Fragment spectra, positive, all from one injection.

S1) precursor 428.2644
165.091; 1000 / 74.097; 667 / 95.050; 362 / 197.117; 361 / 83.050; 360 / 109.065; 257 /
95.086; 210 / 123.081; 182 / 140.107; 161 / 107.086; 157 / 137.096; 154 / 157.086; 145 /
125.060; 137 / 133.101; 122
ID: The ion is C22H38NO7+. Estimated probability 1.00. Retention time: 7.8 min.
Fragment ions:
- 74.097 C4H12N+
- 83.050 C5H7O+
- 95.050 C6H7O+
- 95.086 C7H11+
- 107.086 C8H11+
- 109.065 C7H9O+
- 123.081 C8H11O+
- 125.060 C7H9O2+
- 133.101 C10H13+
- 137.096 C9H13O+
- 140.107 C8H14NO+
- 157.086 C8H13O3+
- 165.091 C10H13O2+
- 197.117 C11H17O3+

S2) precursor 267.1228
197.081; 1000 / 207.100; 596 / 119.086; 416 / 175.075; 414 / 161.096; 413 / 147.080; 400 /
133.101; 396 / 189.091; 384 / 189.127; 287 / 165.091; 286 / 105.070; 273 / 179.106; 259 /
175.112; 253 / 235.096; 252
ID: The ion is C14H19O5+. Estimated probability 0.99. Retention time: 7.2 min.
Fragment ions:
- 105.070 C8H9+ loss of C6H10O5
- 119.086 C9H11+ loss of C5H8O5
- 133.101 C10H13+ loss of C4H6O5
- 147.080 C10H11O+ loss of C4H8O4
- 161.096 C11H13O+ loss of C3H6O4
- 165.091 C10H13O2+ loss of C4H6O3
- 175.075 C11H11O2+ loss of C3H8O3
- 175.112 C12H15O+ loss of C2H4O4
- 179.106 C11H15O2+ loss of C3H4O3
- 189.091 C12H13O2+ loss of C2H6O3
- 189.127 C13H17O+ loss of CH2O4
- 197.081 C10H13O4+ loss of C4H6O

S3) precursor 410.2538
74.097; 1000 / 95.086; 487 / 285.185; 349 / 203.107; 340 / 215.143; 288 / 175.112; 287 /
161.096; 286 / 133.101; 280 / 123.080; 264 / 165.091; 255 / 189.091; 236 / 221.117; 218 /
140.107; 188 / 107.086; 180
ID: The ion is C22H36NO6+. Estimated probability 0.99. Retention time: 7.8 min.
Fragment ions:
- 74.097 C4H12N+
- 95.086 C7H11+
- 107.086 C8H11+
- 123.080 C8H11O+
- 133.101 C10H13+
- 140.107 C8H14NO+
- 161.096 C11H13O+
- 165.091 C10H13O2+
- 175.112 C12H15O+
- 189.091 C12H13O2+
- 203.107 C13H15O2+
- 215.143 C15H19O+ loss of C7H17NO5
- 221.117 C13H17O3+ loss of C9H19NO3
- 285.185 C19H25O2+ loss of C3H11NO4

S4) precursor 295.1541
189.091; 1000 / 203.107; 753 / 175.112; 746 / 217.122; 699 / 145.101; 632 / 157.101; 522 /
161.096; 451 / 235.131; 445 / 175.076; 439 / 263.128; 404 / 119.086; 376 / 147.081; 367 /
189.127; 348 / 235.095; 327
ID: The ion is C16H23O5+. Estimated probability 1.00. Retention time: 7.3 min.
Fragment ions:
- 119.086 C9H11+ loss of C7H12O5
- 145.101 C11H13+ loss of C5H10O5
- 147.081 C10H11O+ loss of C6H12O4
- 157.101 C12H13+ loss of C4H10O5
- 161.096 C11H13O+ loss of C5H10O4
- 175.076 C11H11O2+ loss of C5H12O3
- 175.112 C12H15O+ loss of C4H8O4
- 189.091 C12H13O2+ loss of C4H10O3
- 189.127 C13H17O+ loss of C3H6O4
- 203.107 C13H15O2+ loss of C3H8O3
- 217.122 C14H17O2+ loss of C2H6O3
- 263.128 C15H19O4+ loss of CH4O

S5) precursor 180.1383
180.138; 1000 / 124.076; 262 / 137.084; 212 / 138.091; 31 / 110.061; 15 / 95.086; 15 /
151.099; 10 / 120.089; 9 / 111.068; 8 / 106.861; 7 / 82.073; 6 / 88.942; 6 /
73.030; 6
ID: The ion is C11H18NO+. Estimated probability 1.00. Retention time: 7.9 min.
Fragment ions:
- 95.086 C7H11+ loss of C4H7NO
- 110.061 C6H8NO+ loss of C5H10
- 124.076 C7H10NO+ loss of C4H8
- 137.084 C8H11NO+•
- 138.091 C8H12NO+ loss of C3H6
- 180.138 C11H18NO+ precursor

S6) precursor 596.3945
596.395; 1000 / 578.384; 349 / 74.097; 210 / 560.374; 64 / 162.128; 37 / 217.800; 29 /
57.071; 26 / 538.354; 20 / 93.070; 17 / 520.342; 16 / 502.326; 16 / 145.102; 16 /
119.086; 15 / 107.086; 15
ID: The ion is C36H54NO6+. Estimated probability 0.96. Retention time: 7.9 min.
Fragment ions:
- 57.071 C4H9+
- 74.097 C4H12N+
- 93.070 C7H9+
- 107.086 C8H11+
- 119.086 C9H11+
- 145.102 C11H13+
- 162.128 C11H16N+
- 520.342 C33H46NO4+ loss of C3H8O2
- 538.354 C33H48NO5+ loss of C3H6O
- 560.374 C36H50NO4+ loss of 2 H2O
- 578.384 C36H52NO5+ loss of H2O
- 596.395 C36H54NO6+ precursor

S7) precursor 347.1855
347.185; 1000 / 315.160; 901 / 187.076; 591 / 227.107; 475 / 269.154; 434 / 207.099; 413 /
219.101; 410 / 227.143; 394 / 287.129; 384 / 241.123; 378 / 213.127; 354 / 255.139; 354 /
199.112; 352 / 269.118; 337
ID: The ion is C20H27O5+. Estimated probability 0.99. Retention time: 8.0 min.
Fragment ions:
- 187.076 C12H11O2+ loss of C8H16O3
- 199.112 C14H15O+ loss of C6H12O4
- 213.127 C15H17O+ loss of C5H10O4
- 219.101 C13H15O3+ loss of C7H12O2
- 227.107 C15H15O2+ loss of C5H12O3
- 227.143 C16H19O+ loss of C4H8O4
- 241.123 C16H17O2+ loss of C4H10O3
- 255.139 C17H19O2+ loss of C3H8O3
- 269.118 C17H17O3+ loss of C3H10O2
- 269.154 C18H21O2+ loss of C2H6O3
- 287.129 C17H19O4+ loss of C3H8O
- 315.160 C19H23O4+ loss of CH4O
- 347.185 C20H27O5+ precursor
Chance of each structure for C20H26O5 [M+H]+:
- gibberellin A4 methyl ester, C=C1CC23CC1CCC2C12CCC(O)C(C)(C(=O)O1)C2C3C(=O)OC 0.06
- debromohamigeran A, COC(=O)C1(O)C(=O)c2c(O)cc(C)cc2C2C(C(C)C)CCC21C 0.06
- not listed 0.88

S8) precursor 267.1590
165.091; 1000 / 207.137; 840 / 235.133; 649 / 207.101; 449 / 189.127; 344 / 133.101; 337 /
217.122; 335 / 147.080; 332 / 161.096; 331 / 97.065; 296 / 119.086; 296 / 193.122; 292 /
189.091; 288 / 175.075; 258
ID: The ion is C15H23O4+. Estimated probability 1.00. Retention time: 7.1 min.
Fragment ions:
- 97.065 C6H9O+ loss of C9H14O3
- 119.086 C9H11+ loss of C6H12O4
- 133.101 C10H13+ loss of C5H10O4
- 147.080 C10H11O+ loss of C5H12O3
- 161.096 C11H13O+ loss of C4H10O3
- 165.091 C10H13O2+ loss of C5H10O2
- 189.091 C12H13O2+ loss of C3H10O2
- 189.127 C13H17O+ loss of C2H6O3
- 193.122 C12H17O2+ loss of C3H6O2
- 207.101 C12H15O3+ loss of C3H8O
- 207.137 C13H19O2+ loss of C2H4O2
- 217.122 C14H17O2+ loss of CH6O2
- 235.133 C14H19O3+ loss of CH4O

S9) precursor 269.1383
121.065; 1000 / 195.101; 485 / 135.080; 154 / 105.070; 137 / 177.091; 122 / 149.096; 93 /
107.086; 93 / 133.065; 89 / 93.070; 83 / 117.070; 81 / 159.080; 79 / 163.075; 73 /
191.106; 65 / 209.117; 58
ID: Ion C14H21O5+, likely [M+H]+ of C14H20O5; structure open. Estimated probability 0.90. Retention time: 7.4 min.
Fragment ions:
- 93.070 C7H9+ loss of C7H12O5
- 105.070 C8H9+ loss of C6H12O5
- 107.086 C8H11+ loss of C6H10O5
- 117.070 C9H9+ loss of C5H12O5
- 121.065 C8H9O+ loss of C6H12O4
- 133.065 C9H9O+ loss of C5H12O4
- 135.080 C9H11O+ loss of C5H10O4
- 149.096 C10H13O+ loss of C4H8O4
- 159.080 C11H11O+ loss of C3H10O4
- 163.075 C10H11O2+ loss of C4H10O3
- 177.091 C11H13O2+ loss of C3H8O3
- 195.101 C11H15O3+ loss of C3H6O2
- 209.117 C12H17O3+ loss of C2H4O2

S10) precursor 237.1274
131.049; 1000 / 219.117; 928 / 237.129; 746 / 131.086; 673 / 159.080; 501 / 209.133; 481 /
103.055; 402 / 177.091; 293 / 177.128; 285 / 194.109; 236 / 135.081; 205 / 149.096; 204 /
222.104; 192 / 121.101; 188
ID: The ion is C17H17O+. Estimated probability 1.00. Retention time: 8.1 min.
Fragment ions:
- 103.055 C8H7+ loss of C9H10O
- 121.101 C9H13+ loss of C8H4O
- 131.049 C9H7O+ loss of C8H10
- 131.086 C10H11+ loss of C7H6O
- 135.081 C9H11O+ loss of C8H6
- 149.096 C10H13O+ loss of C7H4
- 159.080 C11H11O+ loss of C6H6
- 194.109 C15H14+•
- 209.133 C16H17+ loss of CO
- 219.117 C17H15+ loss of H2O
- 222.104 C16H14O+•
- 237.129 C17H17O+ precursor

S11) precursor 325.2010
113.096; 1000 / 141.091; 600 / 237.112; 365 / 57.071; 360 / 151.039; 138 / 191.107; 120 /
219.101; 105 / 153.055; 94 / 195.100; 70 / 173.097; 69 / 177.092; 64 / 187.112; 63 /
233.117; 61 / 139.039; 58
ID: The ion is C18H29O5+. Estimated probability 0.91. Retention time: 8.0 min.
Fragment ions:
- 57.071 C4H9+
- 113.096 C7H13O+
- 139.039 C7H7O3+ loss of C11H22O2
- 141.091 C8H13O2+ loss of C10H16O3
- 151.039 C8H7O3+ loss of C10H22O2
- 153.055 C8H9O3+ loss of C10H20O2
- 173.097 C12H13O+ loss of C6H16O4
- 177.092 C11H13O2+ loss of C7H16O3
- 191.107 C12H15O2+ loss of C6H14O3

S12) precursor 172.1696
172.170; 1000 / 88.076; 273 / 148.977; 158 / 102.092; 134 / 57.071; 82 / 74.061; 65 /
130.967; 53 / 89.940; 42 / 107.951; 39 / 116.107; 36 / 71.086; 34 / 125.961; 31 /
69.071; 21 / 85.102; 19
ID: Ion C10H22NO+, likely [M+H]+ of C10H21NO; structure open. Estimated probability 0.99. Retention time: 8.3 min.
Fragment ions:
- 57.071 C4H9+ loss of C6H13NO
- 69.071 C5H9+ loss of C5H13NO
- 71.086 C5H11+ loss of C5H11NO
- 74.061 C3H8NO+ loss of C7H14
- 85.102 C6H13+ loss of C4H9NO
- 88.076 C4H10NO+ loss of C6H12
- 102.092 C5H12NO+ loss of C5H10
- 116.107 C6H14NO+ loss of C4H8
- 172.170 C10H22NO+ precursor
Chance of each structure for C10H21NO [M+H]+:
- Decanamide, CCCCCCCCCC(N)=O 0.42
- not listed 0.58

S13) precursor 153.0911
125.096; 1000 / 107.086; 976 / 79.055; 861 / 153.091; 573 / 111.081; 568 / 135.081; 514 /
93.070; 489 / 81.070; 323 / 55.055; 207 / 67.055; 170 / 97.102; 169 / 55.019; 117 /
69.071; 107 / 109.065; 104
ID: The ion is C9H13O2+. May be an in-source fragment. Estimated probability 1.00. Retention time: 8.6 min.
Fragment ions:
- 55.019 C3H3O+ loss of C6H10O
- 55.055 C4H7+ loss of C5H6O2
- 67.055 C5H7+ loss of C4H6O2
- 69.071 C5H9+ loss of C4H4O2
- 79.055 C6H7+ loss of C3H6O2
- 81.070 C6H9+ loss of C3H4O2
- 93.070 C7H9+ loss of C2H4O2
- 97.102 C7H13+ loss of C2O2
- 107.086 C8H11+ loss of CH2O2
- 109.065 C7H9O+ loss of C2H4O
- 111.081 C7H11O+ loss of C2H2O
- 125.096 C8H13O+ loss of CO
- 135.081 C9H11O+ loss of H2O
- 153.091 C9H13O2+ precursor

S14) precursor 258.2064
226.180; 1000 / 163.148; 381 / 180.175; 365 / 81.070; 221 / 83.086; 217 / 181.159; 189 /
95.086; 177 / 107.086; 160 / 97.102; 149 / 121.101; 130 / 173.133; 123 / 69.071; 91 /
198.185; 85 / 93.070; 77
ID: Ion C14H28NO3+, likely [M+H]+ of C14H27NO3; structure open. Estimated probability 0.99. Retention time: 8.4 min.
Fragment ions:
- 69.071 C5H9+ loss of C9H19NO3
- 81.070 C6H9+ loss of C8H19NO3
- 83.086 C6H11+ loss of C8H17NO3
- 93.070 C7H9+ loss of C7H19NO3
- 95.086 C7H11+ loss of C7H17NO3
- 97.102 C7H13+ loss of C7H15NO3
- 107.086 C8H11+ loss of C6H17NO3
- 121.101 C9H13+ loss of C5H15NO3
- 163.148 C12H19+ loss of C2H9NO3
- 173.133 C13H17+ loss of CH11NO3
- 180.175 C12H22N+ loss of C2H6O3
- 181.159 C12H21O+ loss of C2H7NO2
- 198.185 C12H24NO+ loss of C2H4O2
- 226.180 C13H24NO2+ loss of CH4O
Chance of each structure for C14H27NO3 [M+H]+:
- COC(=O)CCCCCCCCCCCC(N)=O (in silico) 0.09
- 14-amino-14-oxotetradecanoic acid, NC(=O)CCCCCCCCCCCCC(=O)O (in silico) 0.03
- not listed 0.88

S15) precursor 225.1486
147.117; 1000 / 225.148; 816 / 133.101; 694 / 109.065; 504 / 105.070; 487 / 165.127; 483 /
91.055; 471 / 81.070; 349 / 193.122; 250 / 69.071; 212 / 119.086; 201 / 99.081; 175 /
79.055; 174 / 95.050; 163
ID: Ion C13H21O3+, likely [M+H]+ of C13H20O3; structure open. Estimated probability 0.99. Retention time: 8.3 min.
Fragment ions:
- 69.071 C5H9+ loss of C8H12O3
- 79.055 C6H7+ loss of C7H14O3
- 81.070 C6H9+ loss of C7H12O3
- 91.055 C7H7+ loss of C6H14O3
- 95.050 C6H7O+ loss of C7H14O2
- 99.081 C6H11O+ loss of C7H10O2
- 105.070 C8H9+ loss of C5H12O3
- 109.065 C7H9O+ loss of C6H12O2
- 119.086 C9H11+ loss of C4H10O3
- 133.101 C10H13+ loss of C3H8O3
- 147.117 C11H15+ loss of C2H6O3
- 165.127 C11H17O+ loss of C2H4O2
- 193.122 C12H17O2+ loss of CH4O
- 225.148 C13H21O3+ precursor
Chance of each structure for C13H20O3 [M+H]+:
- Methyl jasmonate, CCC=CCC1C(=O)CCC1CC(=O)OC 0.21
- not listed 0.79

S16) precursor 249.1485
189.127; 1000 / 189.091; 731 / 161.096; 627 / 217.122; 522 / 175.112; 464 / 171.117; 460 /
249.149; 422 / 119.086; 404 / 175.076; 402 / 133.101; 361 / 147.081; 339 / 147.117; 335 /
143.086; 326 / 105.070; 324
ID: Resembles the [M+H]+ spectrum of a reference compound (CC1C(=O)OC2C1CCC1(C)C(=O)C(=O)C(O)C(C)C21, m/z 281.1384); the precursor differs by -O2. Likely C15H20O3, observed as [M+H]+. The scaffold is a hypothesis. Retention time: 7.8 min.
Fragment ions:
- 105.070 C8H9+ loss of C7H12O3
- 119.086 C9H11+ loss of C6H10O3
- 133.101 C10H13+ loss of C5H8O3
- 143.086 C11H11+ loss of C4H10O3
- 147.081 C10H11O+ loss of C5H10O2
- 147.117 C11H15+ loss of C4H6O3
- 161.096 C11H13O+ loss of C4H8O2
- 171.117 C13H15+ loss of C2H6O3
- 175.076 C11H11O2+ loss of C4H10O
- 175.112 C12H15O+ loss of C3H6O2
- 189.091 C12H13O2+ loss of C3H8O
- 189.127 C13H17O+ loss of C2H4O2
- 217.122 C14H17O2+ loss of CH4O
- 249.149 C15H21O3+ precursor

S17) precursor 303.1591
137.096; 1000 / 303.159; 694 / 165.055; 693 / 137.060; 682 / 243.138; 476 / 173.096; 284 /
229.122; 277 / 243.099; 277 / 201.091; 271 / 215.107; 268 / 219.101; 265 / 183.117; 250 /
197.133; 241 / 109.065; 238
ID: The ion is C18H23O4+. Estimated probability 0.99. Retention time: 8.5 min.
Fragment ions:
- 109.065 C7H9O+ loss of C11H14O3
- 137.060 C8H9O2+ loss of C10H14O2
- 137.096 C9H13O+ loss of C9H10O3
- 165.055 C9H9O3+ loss of C9H14O
- 173.096 C12H13O+ loss of C6H10O3
- 183.117 C14H15+ loss of C4H8O4
- 197.133 C15H17+ loss of C3H6O4
- 201.091 C13H13O2+ loss of C5H10O2
- 215.107 C14H15O2+ loss of C4H8O2
- 229.122 C15H17O2+ loss of C3H6O2
- 243.138 C16H19O2+ loss of C2H4O2
- 303.159 C18H23O4+ precursor

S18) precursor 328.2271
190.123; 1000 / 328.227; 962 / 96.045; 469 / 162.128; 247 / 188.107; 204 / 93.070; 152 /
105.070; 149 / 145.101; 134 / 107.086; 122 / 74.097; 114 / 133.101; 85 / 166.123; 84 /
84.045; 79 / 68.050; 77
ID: The ion is C21H30NO2+. Estimated probability 0.99. Retention time: 8.3 min.
Fragment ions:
- 68.050 C4H6N+
- 74.097 C4H12N+
- 84.045 C4H6NO+
- 93.070 C7H9+
- 96.045 C5H6NO+
- 105.070 C8H9+
- 107.086 C8H11+
- 133.101 C10H13+ loss of C11H17NO2
- 145.101 C11H13+ loss of C10H17NO2
- 162.128 C11H16N+ loss of C10H14O2
- 166.123 C10H16NO+ loss of C11H14O
- 188.107 C12H14NO+ loss of C9H16O
- 190.123 C12H16NO+ loss of C9H14O
- 328.227 C21H30NO2+ precursor

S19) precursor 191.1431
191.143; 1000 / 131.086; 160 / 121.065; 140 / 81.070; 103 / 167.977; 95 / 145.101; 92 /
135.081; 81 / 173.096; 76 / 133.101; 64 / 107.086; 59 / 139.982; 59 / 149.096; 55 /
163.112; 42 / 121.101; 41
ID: The ion is C13H19O+. Estimated probability 0.98. Retention time: 8.5 min.
Fragment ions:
- 81.070 C6H9+ loss of C7H10O
- 107.086 C8H11+ loss of C5H8O
- 121.065 C8H9O+ loss of C5H10
- 121.101 C9H13+ loss of C4H6O
- 131.086 C10H11+ loss of C3H8O
- 133.101 C10H13+ loss of C3H6O
- 135.081 C9H11O+ loss of C4H8
- 145.101 C11H13+ loss of C2H6O
- 149.096 C10H13O+ loss of C3H6
- 163.112 C11H15O+ loss of C2H4
- 191.143 C13H19O+ precursor

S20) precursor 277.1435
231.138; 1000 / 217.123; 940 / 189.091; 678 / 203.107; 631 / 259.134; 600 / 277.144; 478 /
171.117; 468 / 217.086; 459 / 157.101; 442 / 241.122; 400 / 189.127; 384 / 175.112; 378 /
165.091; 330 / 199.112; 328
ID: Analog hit: Terrecyclic Acid | C=C1C(=O)CC2C3CCC(C(=O)O)C12CC3(C)C | [M+H]+ | delta +27.9949 | +CO. Likely C16H20O4, observed as [M+H]+. Treat the relationship as a lead only. Retention time: 8.4 min.
Fragment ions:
- 157.101 C12H13+ loss of C4H8O4
- 165.091 C10H13O2+ loss of C6H8O2
- 171.117 C13H15+ loss of C3H6O4
- 175.112 C12H15O+ loss of C4H6O3
- 189.091 C12H13O2+ loss of C4H8O2
- 189.127 C13H17O+ loss of C3H4O3
- 199.112 C14H15O+ loss of C2H6O3
- 203.107 C13H15O2+ loss of C3H6O2
- 217.123 C14H17O2+ loss of C2H4O2
- 231.138 C15H19O2+ loss of CH2O2
- 241.122 C16H17O2+ loss of 2 H2O
- 259.134 C16H19O3+ loss of H2O
- 277.144 C16H21O4+ precursor

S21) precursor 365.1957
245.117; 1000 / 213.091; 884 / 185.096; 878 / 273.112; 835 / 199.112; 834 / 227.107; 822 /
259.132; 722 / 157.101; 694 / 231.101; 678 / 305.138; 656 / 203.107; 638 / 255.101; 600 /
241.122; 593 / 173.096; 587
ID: The ion is C20H29O6+. Estimated probability 1.00. Retention time: 7.4 min.
Fragment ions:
- 157.101 C12H13+
- 173.096 C12H13O+ loss of C8H16O5
- 185.096 C13H13O+ loss of C7H16O5
- 199.112 C14H15O+ loss of C6H14O5
- 203.107 C13H15O2+ loss of C7H14O4
- 231.101 C14H15O3+ loss of C6H14O3
- 245.117 C15H17O3+ loss of C5H12O3
- 259.132 C16H19O3+ loss of C4H10O3
- 305.138 C17H21O5+ loss of C3H8O

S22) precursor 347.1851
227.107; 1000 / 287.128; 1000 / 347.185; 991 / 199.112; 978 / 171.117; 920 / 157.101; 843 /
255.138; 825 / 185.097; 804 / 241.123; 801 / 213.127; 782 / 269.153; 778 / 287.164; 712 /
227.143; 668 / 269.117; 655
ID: The ion is C20H27O5+. Estimated probability 1.00. Retention time: 7.5 min.
Fragment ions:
- 157.101 C12H13+ loss of C8H14O5
- 171.117 C13H15+ loss of C7H12O5
- 185.097 C13H13O+ loss of C7H14O4
- 199.112 C14H15O+ loss of C6H12O4
- 213.127 C15H17O+ loss of C5H10O4
- 227.107 C15H15O2+ loss of C5H12O3
- 227.143 C16H19O+ loss of C4H8O4
- 241.123 C16H17O2+ loss of C4H10O3
- 255.138 C17H19O2+ loss of C3H8O3
- 269.117 C17H17O3+ loss of C3H10O2
- 269.153 C18H21O2+ loss of C2H6O3
- 287.128 C17H19O4+ loss of C3H8O
- 287.164 C18H23O3+ loss of C2H4O2
- 347.185 C20H27O5+ precursor

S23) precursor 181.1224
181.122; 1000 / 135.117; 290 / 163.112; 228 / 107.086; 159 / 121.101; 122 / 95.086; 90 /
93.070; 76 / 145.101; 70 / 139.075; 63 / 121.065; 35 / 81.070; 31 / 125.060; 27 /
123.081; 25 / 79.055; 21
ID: [M+H]+ of Dihydroactinidiolide (C11H16O2); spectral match. CC1(C)CCCC2(C)OC(=O)C=C12 A positional isomer or stereoisomer could give the same spectrum. Retention time: 7.0 min.
Fragment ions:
- 79.055 C6H7+ loss of C5H10O2
- 81.070 C6H9+ loss of C5H8O2
- 93.070 C7H9+ loss of C4H8O2
- 95.086 C7H11+ loss of C4H6O2
- 107.086 C8H11+ loss of C3H6O2
- 121.065 C8H9O+ loss of C3H8O
- 121.101 C9H13+ loss of C2H4O2
- 123.081 C8H11O+ loss of C3H6O
- 125.060 C7H9O2+ loss of C4H8
- 135.117 C10H15+ loss of CH2O2
- 139.075 C8H11O2+ loss of C3H6
- 145.101 C11H13+ loss of 2 H2O
- 163.112 C11H15O+ loss of H2O
- 181.122 C11H17O2+ precursor

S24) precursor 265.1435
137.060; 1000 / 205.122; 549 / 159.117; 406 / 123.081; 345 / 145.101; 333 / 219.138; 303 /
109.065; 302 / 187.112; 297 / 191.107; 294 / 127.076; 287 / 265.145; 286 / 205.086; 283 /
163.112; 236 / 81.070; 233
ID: The ion is C15H21O4+. Estimated probability 1.00. Retention time: 8.0 min.
Fragment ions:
- 81.070 C6H9+ loss of C9H12O4
- 109.065 C7H9O+ loss of C8H12O3
- 123.081 C8H11O+ loss of C7H10O3
- 127.076 C7H11O2+ loss of C8H10O2
- 137.060 C8H9O2+ loss of C7H12O2
- 145.101 C11H13+ loss of C4H8O4
- 159.117 C12H15+ loss of C3H6O4
- 163.112 C11H15O+ loss of C4H6O3
- 187.112 C13H15O+ loss of C2H6O3
- 191.107 C12H15O2+ loss of C3H6O2
- 205.086 C12H13O3+ loss of C3H8O
- 205.122 C13H17O2+ loss of C2H4O2
- 219.138 C14H19O2+ loss of CH2O2
- 265.145 C15H21O4+ precursor

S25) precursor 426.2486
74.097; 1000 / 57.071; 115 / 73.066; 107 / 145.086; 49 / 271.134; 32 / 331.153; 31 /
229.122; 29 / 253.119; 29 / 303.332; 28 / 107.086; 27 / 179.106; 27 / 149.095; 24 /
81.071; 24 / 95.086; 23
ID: No annotation. Retention time: 7.9 min.

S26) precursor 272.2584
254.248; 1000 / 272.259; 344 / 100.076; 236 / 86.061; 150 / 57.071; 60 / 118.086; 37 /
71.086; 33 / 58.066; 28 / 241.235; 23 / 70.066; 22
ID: Ion C16H34NO2+, likely [M+H]+ of C16H33NO2; structure open. Estimated probability 0.80. Retention time: 7.2 min.
Fragment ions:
- 57.071 C4H9+
- 86.061 C4H8NO+ loss of C12H26O
- 100.076 C5H10NO+ loss of C11H24O
- 254.248 C16H32NO+ loss of H2O
- 272.259 C16H34NO2+ precursor
Chance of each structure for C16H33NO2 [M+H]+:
- CCCCCCCCCCCCN1CCOC(O)C1 (in silico) 0.11
- not listed 0.89

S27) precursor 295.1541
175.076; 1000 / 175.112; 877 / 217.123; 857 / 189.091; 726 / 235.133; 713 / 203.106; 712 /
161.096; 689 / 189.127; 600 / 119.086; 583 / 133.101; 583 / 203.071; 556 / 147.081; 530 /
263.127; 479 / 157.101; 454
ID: The ion is C16H23O5+. Estimated probability 1.00. Retention time: 6.9 min.
Fragment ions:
- 119.086 C9H11+ loss of C7H12O5
- 133.101 C10H13+ loss of C6H10O5
- 147.081 C10H11O+ loss of C6H12O4
- 157.101 C12H13+ loss of C4H10O5
- 161.096 C11H13O+ loss of C5H10O4
- 175.076 C11H11O2+ loss of C5H12O3
- 175.112 C12H15O+ loss of C4H8O4
- 189.091 C12H13O2+ loss of C4H10O3
- 189.127 C13H17O+ loss of C3H6O4
- 203.106 C13H15O2+ loss of C3H8O3
- 217.123 C14H17O2+ loss of C2H6O3
- 235.133 C14H19O3+ loss of C2H4O2
- 263.127 C15H19O4+ loss of CH4O

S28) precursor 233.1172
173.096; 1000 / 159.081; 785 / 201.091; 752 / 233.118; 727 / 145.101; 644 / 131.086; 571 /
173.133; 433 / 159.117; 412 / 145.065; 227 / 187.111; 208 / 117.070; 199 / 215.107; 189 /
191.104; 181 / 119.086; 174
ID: The ion is C14H17O3+. Estimated probability 1.00. Retention time: 8.1 min.
Fragment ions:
- 117.070 C9H9+ loss of C5H8O3
- 119.086 C9H11+ loss of C5H6O3
- 131.086 C10H11+ loss of C4H6O3
- 145.065 C10H9O+ loss of C4H8O2
- 145.101 C11H13+ loss of C3H4O3
- 159.081 C11H11O+ loss of C3H6O2
- 159.117 C12H15+ loss of C2H2O3
- 173.096 C12H13O+ loss of C2H4O2
- 187.111 C13H15O+ loss of CH2O2
- 201.091 C13H13O2+ loss of CH4O
- 215.107 C14H15O2+ loss of H2O
- 233.118 C14H17O3+ precursor

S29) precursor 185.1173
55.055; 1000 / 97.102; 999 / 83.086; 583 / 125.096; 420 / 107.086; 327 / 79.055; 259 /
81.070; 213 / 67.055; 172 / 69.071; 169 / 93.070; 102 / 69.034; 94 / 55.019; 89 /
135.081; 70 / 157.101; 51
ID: The ion is C10H17O3+. Estimated probability 1.00. Retention time: 8.6 min.
Fragment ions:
- 55.019 C3H3O+ loss of C7H14O2
- 55.055 C4H7+ loss of C6H10O3
- 67.055 C5H7+ loss of C5H10O3
- 69.034 C4H5O+ loss of C6H12O2
- 69.071 C5H9+ loss of C5H8O3
- 79.055 C6H7+ loss of C4H10O3
- 81.070 C6H9+ loss of C4H8O3
- 83.086 C6H11+ loss of C4H6O3
- 93.070 C7H9+ loss of C3H8O3
- 97.102 C7H13+ loss of C3H4O3
- 107.086 C8H11+ loss of C2H6O3
- 125.096 C8H13O+ loss of C2H4O2
- 135.081 C9H11O+ loss of CH6O2

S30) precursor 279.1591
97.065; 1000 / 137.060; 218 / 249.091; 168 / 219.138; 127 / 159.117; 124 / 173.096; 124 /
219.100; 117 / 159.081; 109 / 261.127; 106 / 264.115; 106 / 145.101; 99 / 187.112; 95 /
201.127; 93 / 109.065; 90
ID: The ion is C16H23O4+. Estimated probability 1.00. Retention time: 7.6 min.
Fragment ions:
- 97.065 C6H9O+ loss of C10H14O3
- 109.065 C7H9O+ loss of C9H14O3
- 137.060 C8H9O2+ loss of C8H14O2
- 145.101 C11H13+ loss of C5H10O4
- 159.081 C11H11O+ loss of C5H12O3
- 159.117 C12H15+ loss of C4H8O4
- 173.096 C12H13O+ loss of C4H10O3
- 187.112 C13H15O+ loss of C3H8O3
- 201.127 C14H17O+ loss of C2H6O3
- 219.138 C14H19O2+ loss of C2H4O2

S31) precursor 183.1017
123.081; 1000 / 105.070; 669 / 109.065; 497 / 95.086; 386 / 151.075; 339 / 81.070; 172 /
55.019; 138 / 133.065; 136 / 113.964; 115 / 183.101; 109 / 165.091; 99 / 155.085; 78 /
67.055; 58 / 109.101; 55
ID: The ion is C10H15O3+. Estimated probability 0.98. Retention time: 7.5 min.
Fragment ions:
- 55.019 C3H3O+ loss of C7H12O2
- 67.055 C5H7+ loss of C5H8O3
- 81.070 C6H9+ loss of C4H6O3
- 95.086 C7H11+ loss of C3H4O3
- 105.070 C8H9+ loss of C2H6O3
- 109.065 C7H9O+ loss of C3H6O2
- 109.101 C8H13+ loss of C2H2O3
- 123.081 C8H11O+ loss of C2H4O2
- 133.065 C9H9O+ loss of CH6O2
- 151.075 C9H11O2+ loss of CH4O
- 165.091 C10H13O2+ loss of H2O
- 183.101 C10H15O3+ precursor

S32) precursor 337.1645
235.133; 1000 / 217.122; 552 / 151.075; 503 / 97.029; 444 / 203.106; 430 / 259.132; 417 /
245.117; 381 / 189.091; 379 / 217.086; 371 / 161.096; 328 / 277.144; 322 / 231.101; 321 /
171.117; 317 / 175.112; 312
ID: The ion is C18H25O6+. Estimated probability 1.00. Retention time: 7.1 min.
Fragment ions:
- 97.029 C5H5O2+
- 151.075 C9H11O2+ loss of C9H14O4
- 161.096 C11H13O+ loss of C7H12O5
- 171.117 C13H15+ loss of C5H10O6
- 175.112 C12H15O+ loss of C6H10O5
- 189.091 C12H13O2+ loss of C6H12O4
- 217.086 C13H13O3+ loss of C5H12O3
- 217.122 C14H17O2+ loss of C4H8O4
- 235.133 C14H19O3+ loss of C4H6O3
- 245.117 C15H17O3+ loss of C3H8O3
- 277.144 C16H21O4+ loss of C2H4O2

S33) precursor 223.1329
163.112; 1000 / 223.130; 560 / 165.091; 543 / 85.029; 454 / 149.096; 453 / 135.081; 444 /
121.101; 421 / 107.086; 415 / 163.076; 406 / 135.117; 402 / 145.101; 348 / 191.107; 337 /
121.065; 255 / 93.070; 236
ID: Unknown. Retention time: 7.3 min.

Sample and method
Source given for the study: environmental samples
Mass spectrometer: Q Exactive HF
Preparation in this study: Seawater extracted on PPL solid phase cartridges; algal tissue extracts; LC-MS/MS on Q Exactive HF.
Extract: PPL solid phase extraction
Water position: Mid_water
Setting: kelp forest site 1
Material: seawater dissolved organic matter
Project: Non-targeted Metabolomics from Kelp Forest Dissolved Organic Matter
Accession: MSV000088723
